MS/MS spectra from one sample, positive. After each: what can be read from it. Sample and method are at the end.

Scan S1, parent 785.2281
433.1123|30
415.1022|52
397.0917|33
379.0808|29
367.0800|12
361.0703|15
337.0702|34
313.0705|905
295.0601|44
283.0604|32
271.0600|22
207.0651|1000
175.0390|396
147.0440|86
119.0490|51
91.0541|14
The ion is C38H41O18+. Class: Flavonoids. Confidence 1.00. It comes off at 6.4 min.
Fragment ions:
  415.1022 C21H19O9+
  313.0705 C17H13O6+
  295.0601 C17H11O5+
  207.0651 C11H11O4+
  175.0390 C10H7O3+
  147.0440 C9H7O2+
  119.0490 C8H7O+

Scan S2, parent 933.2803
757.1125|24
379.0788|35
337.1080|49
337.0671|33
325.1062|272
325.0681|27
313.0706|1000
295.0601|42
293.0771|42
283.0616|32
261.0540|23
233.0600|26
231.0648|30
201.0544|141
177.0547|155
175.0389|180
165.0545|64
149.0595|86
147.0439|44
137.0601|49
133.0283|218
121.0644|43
Not annotated. It comes off at 6.1 min.

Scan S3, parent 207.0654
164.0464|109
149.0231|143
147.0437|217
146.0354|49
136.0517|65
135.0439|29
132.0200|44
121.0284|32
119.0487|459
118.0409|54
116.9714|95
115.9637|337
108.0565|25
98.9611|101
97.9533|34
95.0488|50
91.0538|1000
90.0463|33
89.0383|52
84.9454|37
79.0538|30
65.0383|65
Sinapic acid, COc1cc(C=CC(=O)O)cc(OC)c1O or a close isomer (C11H12O5, [M+H-H2O]+). Class: Cinnamic acids and derivatives. Confidence 0.94. It comes off at 6.3 min.
Chance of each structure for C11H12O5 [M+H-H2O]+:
  Sinapic acid, COc1cc(C=CC(=O)O)cc(OC)c1O (45%)
  none of these (55%)
Fragment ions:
  164.0464 C9H8O3+•
  149.0231 C8H5O3+ (C3H6O lost)
  147.0437 C9H7O2+ (C2H4O2 lost)
  119.0487 C8H7O+ (C3H4O3 lost)
  95.0488 C6H7O+ (C5H4O3 lost)
  91.0538 C7H7+ (C4H4O4 lost)
  89.0383 C7H5+ (C4H6O4 lost)
  65.0383 C5H5+ (C6H6O4 lost)

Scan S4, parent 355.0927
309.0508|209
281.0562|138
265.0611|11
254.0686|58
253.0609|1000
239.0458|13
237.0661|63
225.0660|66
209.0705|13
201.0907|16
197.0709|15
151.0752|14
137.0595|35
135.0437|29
No confident match or formula. It comes off at 6.6 min.

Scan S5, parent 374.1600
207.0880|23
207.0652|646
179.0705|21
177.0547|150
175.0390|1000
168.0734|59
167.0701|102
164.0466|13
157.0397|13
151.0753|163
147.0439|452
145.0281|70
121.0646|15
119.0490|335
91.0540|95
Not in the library, but it fragments like n-feruloyl-3-methoxytyramine (COc1cc(C=CC(O)=NCCc2ccc(O)c(OC)c2)ccc1O) offset by +30.0106 = +CH2O. So [M+H]+ of C20H23NO6. The scaffold is a hypothesis. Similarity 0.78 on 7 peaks. It comes off at 6.3 min.
Fragment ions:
  207.0652 C11H11O4+ (C9H13NO2 lost)
  179.0705 C10H11O3+ (C10H13NO3 lost)
  177.0547 C10H9O3+ (C10H15NO3 lost)
  175.0390 C10H7O3+ (C10H17NO3 lost)
  151.0753 C9H11O2+
  147.0439 C9H7O2+
  145.0281 C9H5O2+
  119.0490 C8H7O+

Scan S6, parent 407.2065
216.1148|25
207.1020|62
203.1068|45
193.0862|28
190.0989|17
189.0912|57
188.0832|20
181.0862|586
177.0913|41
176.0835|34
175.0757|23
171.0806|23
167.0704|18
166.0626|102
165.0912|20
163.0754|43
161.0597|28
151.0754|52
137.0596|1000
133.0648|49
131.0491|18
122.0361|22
Likely formula C22H30O7 ([M+H]+, ion C22H31O7+). Class: Dibenzylbutane lignans. Confidence 1.00. It comes off at 6.5 min.
Chance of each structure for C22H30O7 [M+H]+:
  COc1cc(CC(CO)C(CO)Cc2cc(OC)c(OC)c(OC)c2)ccc1O (in silico) (22%)
  none of these (78%)
Fragment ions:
  203.1068 C13H15O2+
  189.0912 C12H13O2+
  181.0862 C10H13O3+
  177.0913 C11H13O2+
  166.0626 C9H10O3+•
  163.0754 C10H11O2+
  151.0754 C9H11O2+
  137.0596 C8H9O2+
  133.0648 C9H9O+

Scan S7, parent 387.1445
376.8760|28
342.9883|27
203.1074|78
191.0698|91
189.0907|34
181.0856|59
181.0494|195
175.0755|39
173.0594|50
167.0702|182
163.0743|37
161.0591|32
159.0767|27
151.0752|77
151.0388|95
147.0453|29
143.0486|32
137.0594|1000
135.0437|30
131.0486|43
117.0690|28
The ion is C21H23O7+. Confidence 1.00. It comes off at 6.4 min.
Fragment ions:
  191.0698 C11H11O3+ (C10H12O4 lost)
  181.0856 C10H13O3+
  181.0494 C9H9O4+
  173.0594 C11H9O2+
  167.0702 C9H11O3+
  151.0752 C9H11O2+
  151.0388 C8H7O3+
  137.0594 C8H9O2+
  131.0486 C9H7O+

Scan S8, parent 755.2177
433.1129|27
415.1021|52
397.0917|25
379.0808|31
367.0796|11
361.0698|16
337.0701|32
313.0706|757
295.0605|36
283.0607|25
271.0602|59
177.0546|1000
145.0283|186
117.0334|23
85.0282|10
Likely formula C37H38O17 ([M+H]+, ion C37H39O17+). Class: Flavonoids. Confidence 0.99. It comes off at 6.4 min.
Chance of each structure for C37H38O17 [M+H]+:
  COc1cc(C=CC(=O)OCC2OC(c3c(O)cc4oc(-c5ccc(O)cc5)cc(=O)c4c3O)C(OC3OC(C)C(O)C(O)C3O)C(O)C2O)ccc1O (in silico) (9%)
  COc1cc(C=CC(=O)OCC2OC(c3c(O)cc(O)c4c(=O)cc(-c5ccc(O)cc5)oc34)C(OC3OC(C)C(O)C(O)C3O)C(O)C2O)ccc1O (in silico) (6%)
  none of these (85%)
Fragment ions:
  415.1021 C21H19O9+
  313.0706 C17H13O6+
  271.0602 C15H11O5+
  177.0546 C10H9O3+
  145.0283 C9H5O2+

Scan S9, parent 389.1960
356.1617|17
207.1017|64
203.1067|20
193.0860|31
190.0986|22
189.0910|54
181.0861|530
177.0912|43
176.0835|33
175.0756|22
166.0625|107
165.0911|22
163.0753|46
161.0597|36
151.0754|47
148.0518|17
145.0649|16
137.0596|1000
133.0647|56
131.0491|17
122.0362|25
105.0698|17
The ion is C22H29O6+. Confidence 1.00. It comes off at 6.5 min.
Fragment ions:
  207.1017 C12H15O3+ (C10H14O3 lost)
  189.0910 C12H13O2+
  181.0861 C10H13O3+
  177.0912 C11H13O2+
  166.0625 C9H10O3+•
  163.0753 C10H11O2+
  151.0754 C9H11O2+
  137.0596 C8H9O2+
  133.0647 C9H9O+

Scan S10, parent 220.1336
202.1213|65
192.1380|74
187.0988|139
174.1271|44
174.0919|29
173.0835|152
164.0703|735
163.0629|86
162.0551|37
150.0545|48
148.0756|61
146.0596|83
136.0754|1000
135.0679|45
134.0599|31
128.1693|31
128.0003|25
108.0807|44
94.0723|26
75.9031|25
Likely formula C13H17NO2 ([M+H]+, ion C13H18NO2+). Confidence 0.84. It comes off at 6.6 min.
Fragment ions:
  202.1213 C13H16NO+ (H2O lost)
  192.1380 C12H18NO+ (CO lost)
  187.0988 C12H13NO+•
  174.1271 C12H16N+ (CH2O2 lost)
  173.0835 C11H11NO+•
  164.0703 C9H10NO2+ (C4H8 lost)
  150.0545 C8H8NO2+ (C5H10 lost)
  148.0756 C9H10NO+ (C4H8O lost)
  146.0596 C9H8NO+ (C4H10O lost)
  136.0754 C8H10NO+ (C5H8O lost)
  108.0807 C7H10N+ (C6H8O2 lost)

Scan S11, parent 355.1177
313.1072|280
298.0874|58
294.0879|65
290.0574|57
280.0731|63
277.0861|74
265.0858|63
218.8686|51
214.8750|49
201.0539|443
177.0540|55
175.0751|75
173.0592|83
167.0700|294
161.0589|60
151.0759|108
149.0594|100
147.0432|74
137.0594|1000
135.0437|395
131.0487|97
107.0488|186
The ion is C20H19O6+. Confidence 0.97. It comes off at 6.1 min.
Fragment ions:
  313.1072 C18H17O5+ (C2H2O lost)
  277.0861 C18H13O3+ (C2H6O3 lost)
  265.0858 C17H13O3+ (C3H6O3 lost)
  201.0539 C12H9O3+ (C8H10O3 lost)
  177.0540 C10H9O3+ (C10H10O3 lost)
  175.0751 C11H11O2+ (C9H8O4 lost)
  173.0592 C11H9O2+ (C9H10O4 lost)
  167.0700 C9H11O3+ (C11H8O3 lost)
  161.0589 C10H9O2+ (C10H10O4 lost)
  151.0759 C9H11O2+
  149.0594 C9H9O2+
  147.0432 C9H7O2+
  137.0594 C8H9O2+
  135.0437 C8H7O2+
  131.0487 C9H7O+
  107.0488 C7H7O+

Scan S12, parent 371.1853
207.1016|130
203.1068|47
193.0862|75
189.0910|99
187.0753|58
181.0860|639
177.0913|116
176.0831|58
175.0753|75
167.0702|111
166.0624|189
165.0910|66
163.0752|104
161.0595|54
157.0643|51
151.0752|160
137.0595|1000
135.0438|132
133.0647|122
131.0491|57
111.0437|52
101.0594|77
The ion is C22H27O5+. Confidence 1.00. It comes off at 6.5 min.
Fragment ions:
  207.1016 C12H15O3+ (C10H12O2 lost)
  203.1068 C13H15O2+ (C9H12O3 lost)
  193.0862 C11H13O3+ (C11H14O2 lost)
  189.0910 C12H13O2+ (C10H14O3 lost)
  187.0753 C12H11O2+ (C10H16O3 lost)
  181.0860 C10H13O3+ (C12H14O2 lost)
  177.0913 C11H13O2+ (C11H14O3 lost)
  175.0753 C11H11O2+ (C11H16O3 lost)
  167.0702 C9H11O3+
  166.0624 C9H10O3+•
  165.0910 C10H13O2+
  163.0752 C10H11O2+
  161.0595 C10H9O2+
  157.0643 C11H9O+
  151.0752 C9H11O2+
  137.0595 C8H9O2+
  135.0438 C8H7O2+
  133.0647 C9H9O+
  131.0491 C9H7O+
  111.0437 C6H7O2+
  101.0594 C5H9O2+

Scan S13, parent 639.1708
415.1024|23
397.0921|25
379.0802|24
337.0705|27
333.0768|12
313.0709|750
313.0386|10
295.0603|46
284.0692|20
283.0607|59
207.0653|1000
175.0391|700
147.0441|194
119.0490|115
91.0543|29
The ion is C32H31O14+. Class: Flavonoids. Confidence 1.00. It comes off at 6.5 min.
Fragment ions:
  313.0709 C17H13O6+
  295.0603 C17H11O5+
  207.0653 C11H11O4+
  175.0391 C10H7O3+
  147.0441 C9H7O2+
  119.0490 C8H7O+

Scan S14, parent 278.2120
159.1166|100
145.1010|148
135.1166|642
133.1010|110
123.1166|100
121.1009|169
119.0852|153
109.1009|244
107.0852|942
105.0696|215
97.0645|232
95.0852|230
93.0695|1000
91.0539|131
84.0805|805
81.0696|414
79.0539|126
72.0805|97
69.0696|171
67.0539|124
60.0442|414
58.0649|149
The ion is C17H28NO2+. Confidence 0.99. It comes off at 6.4 min.
Fragment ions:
  159.1166 C12H15+ (C5H13NO2 lost)
  145.1010 C11H13+ (C6H15NO2 lost)
  135.1166 C10H15+ (C7H13NO2 lost)
  133.1010 C10H13+ (C7H15NO2 lost)
  123.1166 C9H15+ (C8H13NO2 lost)
  121.1009 C9H13+ (C8H15NO2 lost)
  119.0852 C9H11+ (C8H17NO2 lost)
  109.1009 C8H13+ (C9H15NO2 lost)
  107.0852 C8H11+ (C9H17NO2 lost)
  105.0696 C8H9+ (C9H19NO2 lost)
  97.0645 C6H9O+ (C11H19NO lost)
  95.0852 C7H11+ (C10H17NO2 lost)
  93.0695 C7H9+ (C10H19NO2 lost)
  91.0539 C7H7+ (C10H21NO2 lost)
  84.0805 C5H10N+ (C12H18O2 lost)
  81.0696 C6H9+ (C11H19NO2 lost)
  79.0539 C6H7+ (C11H21NO2 lost)
  72.0805 C4H10N+
  69.0696 C5H9+
  67.0539 C5H7+
  60.0442 C2H6NO+
  58.0649 C3H8N+

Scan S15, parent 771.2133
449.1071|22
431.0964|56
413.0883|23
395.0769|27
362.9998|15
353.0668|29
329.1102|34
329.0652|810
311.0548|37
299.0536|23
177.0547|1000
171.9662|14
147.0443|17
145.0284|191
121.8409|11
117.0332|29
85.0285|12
The ion is C37H39O18+. Class: Flavonoids. Confidence 1.00. It comes off at 6.1 min.
Fragment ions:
  431.0964 C21H19O10+
  329.0652 C17H13O7+
  177.0547 C10H9O3+
  145.0284 C9H5O2+

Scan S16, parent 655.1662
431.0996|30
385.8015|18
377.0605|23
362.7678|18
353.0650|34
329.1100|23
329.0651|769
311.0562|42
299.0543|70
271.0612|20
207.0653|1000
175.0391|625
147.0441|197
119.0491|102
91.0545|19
Likely formula C32H30O15 ([M+H]+, ion C32H31O15+). Confidence 0.99. It comes off at 6.2 min.
Chance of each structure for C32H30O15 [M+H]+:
  COc1cc(C=CC(=O)OC2C(c3c(O)cc4oc(-c5ccc(O)c(O)c5)cc(=O)c4c3O)OC(CO)C(O)C2O)cc(OC)c1O (in silico) (16%)
  COc1cc(C=CC(=O)Oc2cc3oc(-c4ccc(O)c(O)c4)cc(=O)c3c(O)c2C2OC(CO)C(O)C(O)C2O)cc(OC)c1O (in silico) (5%)
  none of these (79%)
Fragment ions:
  329.0651 C17H13O7+
  299.0543 C16H11O6+
  207.0653 C11H11O4+
  175.0391 C10H7O3+
  147.0441 C9H7O2+
  119.0491 C8H7O+

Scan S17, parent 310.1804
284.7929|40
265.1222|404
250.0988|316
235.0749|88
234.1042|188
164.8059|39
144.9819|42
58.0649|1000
The ion is C20H24NO2+. Class: 6,6a-secoaporphines. Confidence 1.00. It comes off at 6.1 min.
Fragment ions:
  265.1222 C18H17O2+ (C2H7N lost)
  250.0988 C17H14O2+•
  234.1042 C17H14O+•
  58.0649 C3H8N+

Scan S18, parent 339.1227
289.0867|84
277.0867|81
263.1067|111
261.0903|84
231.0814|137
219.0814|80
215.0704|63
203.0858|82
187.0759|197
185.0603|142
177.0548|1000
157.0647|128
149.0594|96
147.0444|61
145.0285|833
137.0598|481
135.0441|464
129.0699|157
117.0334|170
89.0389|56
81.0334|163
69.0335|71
The ion is C20H19O5+. Confidence 1.00. It comes off at 6.4 min.
Fragment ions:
  263.1067 C18H15O2+ (C2H4O3 lost)
  261.0903 C18H13O2+ (C2H6O3 lost)
  215.0704 C13H11O3+ (C7H8O2 lost)
  203.0858 C16H11+ (C4H8O5 lost)
  177.0548 C10H9O3+ (C10H10O2 lost)
  157.0647 C11H9O+ (C9H10O4 lost)
  149.0594 C9H9O2+ (C11H10O3 lost)
  147.0444 C9H7O2+ (C11H12O3 lost)
  145.0285 C9H5O2+ (C11H14O3 lost)
  137.0598 C8H9O2+
  135.0441 C8H7O2+
  129.0699 C10H9+
  117.0334 C8H5O+
  89.0389 C7H5+
  81.0334 C5H5O+
  69.0335 C4H5O+

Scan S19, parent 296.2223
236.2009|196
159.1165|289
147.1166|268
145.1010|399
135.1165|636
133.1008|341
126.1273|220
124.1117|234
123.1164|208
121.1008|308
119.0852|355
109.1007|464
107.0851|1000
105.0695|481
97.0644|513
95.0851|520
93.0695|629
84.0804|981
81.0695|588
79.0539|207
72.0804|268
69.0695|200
The ion is C17H30NO3+. Confidence 1.00. It comes off at 6.2 min.
Fragment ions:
  236.2009 C15H26NO+ (C2H4O2 lost)
  159.1165 C12H15+ (C5H15NO3 lost)
  147.1166 C11H15+ (C6H15NO3 lost)
  145.1010 C11H13+ (C6H17NO3 lost)
  135.1165 C10H15+ (C7H15NO3 lost)
  133.1008 C10H13+ (C7H17NO3 lost)
  126.1273 C8H16N+ (C9H14O3 lost)
  124.1117 C8H14N+ (C9H16O3 lost)
  123.1164 C9H15+ (C8H15NO3 lost)
  121.1008 C9H13+ (C8H17NO3 lost)
  119.0852 C9H11+ (C8H19NO3 lost)
  109.1007 C8H13+ (C9H17NO3 lost)
  107.0851 C8H11+ (C9H19NO3 lost)
  105.0695 C8H9+ (C9H21NO3 lost)
  97.0644 C6H9O+ (C11H21NO2 lost)
  95.0851 C7H11+
  93.0695 C7H9+
  84.0804 C5H10N+
  81.0695 C6H9+
  79.0539 C6H7+
  72.0804 C4H10N+
  69.0695 C5H9+

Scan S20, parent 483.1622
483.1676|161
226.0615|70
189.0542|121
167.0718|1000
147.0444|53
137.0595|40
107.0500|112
No confident match or formula. It comes off at 6.3 min.

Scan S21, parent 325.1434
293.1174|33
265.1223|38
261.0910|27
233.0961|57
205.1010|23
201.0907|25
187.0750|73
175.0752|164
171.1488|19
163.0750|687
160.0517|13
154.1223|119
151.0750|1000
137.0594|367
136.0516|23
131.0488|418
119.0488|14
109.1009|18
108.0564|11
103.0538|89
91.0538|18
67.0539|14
The ion is C20H21O4+. Confidence 1.00. It comes off at 6.3 min.
Fragment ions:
  233.0961 C17H13O+ (C3H8O3 lost)
  187.0750 C12H11O2+ (C8H10O2 lost)
  175.0752 C11H11O2+ (C9H10O2 lost)
  163.0750 C10H11O2+ (C10H10O2 lost)
  151.0750 C9H11O2+ (C11H10O2 lost)
  137.0594 C8H9O2+ (C12H12O2 lost)
  131.0488 C9H7O+ (C11H14O3 lost)
  103.0538 C8H7+

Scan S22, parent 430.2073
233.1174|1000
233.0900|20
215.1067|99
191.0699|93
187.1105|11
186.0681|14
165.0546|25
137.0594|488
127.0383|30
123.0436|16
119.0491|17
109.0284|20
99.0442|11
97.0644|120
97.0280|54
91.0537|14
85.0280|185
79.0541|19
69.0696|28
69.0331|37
Likely formula C20H28O9 ([M+NH4]+, ion C20H32NO9+). Confidence 0.97. It comes off at 6.1 min.
Fragment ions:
  233.1174 C14H17O3+ (C6H15NO6 lost)
  215.1067 C14H15O2+
  191.0699 C11H11O3+
  137.0594 C8H9O2+
  97.0644 C6H9O+
  97.0280 C5H5O2+
  85.0280 C4H5O2+

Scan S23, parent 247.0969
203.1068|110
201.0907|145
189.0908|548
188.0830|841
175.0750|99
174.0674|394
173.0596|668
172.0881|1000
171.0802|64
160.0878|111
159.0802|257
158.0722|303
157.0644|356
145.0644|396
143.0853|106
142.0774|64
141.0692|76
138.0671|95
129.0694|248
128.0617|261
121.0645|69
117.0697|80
The ion is C14H15O4+. Confidence 1.00. It comes off at 6.7 min.
Fragment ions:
  203.1068 C13H15O2+ (CO2 lost)
  201.0907 C13H13O2+ (CH2O2 lost)
  189.0908 C12H13O2+ (C2H2O2 lost)
  188.0830 C12H12O2+•
  175.0750 C11H11O2+ (C3H4O2 lost)
  174.0674 C11H10O2+•
  173.0596 C11H9O2+ (C3H6O2 lost)
  172.0881 C12H12O+•
  171.0802 C12H11O+ (C2H4O3 lost)
  160.0878 C11H12O+•
  159.0802 C11H11O+ (C3H4O3 lost)
  158.0722 C11H10O+•
  157.0644 C11H9O+ (C3H6O3 lost)
  145.0644 C10H9O+ (C4H6O3 lost)
  143.0853 C11H11+ (C3H4O4 lost)
  141.0692 C11H9+ (C3H6O4 lost)
  129.0694 C10H9+ (C4H6O4 lost)
  128.0617 C10H8+•
  121.0645 C8H9O+ (C6H6O3 lost)
  117.0697 C9H9+ (C5H6O4 lost)

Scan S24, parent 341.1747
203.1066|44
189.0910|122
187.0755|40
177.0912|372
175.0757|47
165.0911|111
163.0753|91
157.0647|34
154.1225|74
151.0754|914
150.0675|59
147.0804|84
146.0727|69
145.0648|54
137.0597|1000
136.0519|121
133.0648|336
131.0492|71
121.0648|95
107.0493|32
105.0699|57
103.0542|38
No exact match. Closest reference: Secoisolariciresinol, COc1cc(CC(CO)C(CO)Cc2ccc(O)c(OC)c2)ccc1O ([M+H-2H2O]+ 327.1591), shifted by +14.0157 (+CH2). That gives C21H25O4+. Probably one more CH2 (methylated form or homolog); the site is not known. Treat the relationship as a lead only. It comes off at 6.5 min.
Fragment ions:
  203.1066 C13H15O2+ (C8H10O2 lost)
  189.0910 C12H13O2+ (C9H12O2 lost)
  187.0755 C12H11O2+ (C9H14O2 lost)
  177.0912 C11H13O2+ (C10H12O2 lost)
  175.0757 C11H11O2+ (C10H14O2 lost)
  165.0911 C10H13O2+ (C11H12O2 lost)
  163.0753 C10H11O2+ (C11H14O2 lost)
  157.0647 C11H9O+ (C10H16O3 lost)
  151.0754 C9H11O2+ (C12H14O2 lost)
  147.0804 C10H11O+ (C11H14O3 lost)
  145.0648 C10H9O+ (C11H16O3 lost)
  137.0597 C8H9O2+
  136.0519 C8H8O2+•
  133.0648 C9H9O+
  131.0492 C9H7O+
  121.0648 C8H9O+
  107.0493 C7H7O+
  105.0699 C8H9+
  103.0542 C8H7+

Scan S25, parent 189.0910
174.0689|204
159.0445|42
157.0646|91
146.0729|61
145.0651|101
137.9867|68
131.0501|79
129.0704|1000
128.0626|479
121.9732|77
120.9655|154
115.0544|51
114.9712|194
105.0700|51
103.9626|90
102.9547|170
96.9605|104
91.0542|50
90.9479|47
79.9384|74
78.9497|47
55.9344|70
The ion is C12H13O2+. Possibly formed in the source. Confidence 0.98. It comes off at 6.1 min.
Fragment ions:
  159.0445 C10H7O2+ (C2H6 lost)
  157.0646 C11H9O+ (CH4O lost)
  145.0651 C10H9O+ (C2H4O lost)
  129.0704 C10H9+ (C2H4O2 lost)
  128.0626 C10H8+•
  115.0544 C9H7+ (C3H6O2 lost)
  105.0700 C8H9+ (C4H4O2 lost)
  91.0542 C7H7+ (C5H6O2 lost)

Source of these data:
Sample origin: Piper nigrum
Study design: Test dataset for a metabolomics workshop on feature-based molecular networking. Extracts of three Piper species were analysed by untargeted LC-MS/MS with blanks and system suitability runs.
Sample metadata: method: Orbitrap ID-X, LC-MS/MS
Data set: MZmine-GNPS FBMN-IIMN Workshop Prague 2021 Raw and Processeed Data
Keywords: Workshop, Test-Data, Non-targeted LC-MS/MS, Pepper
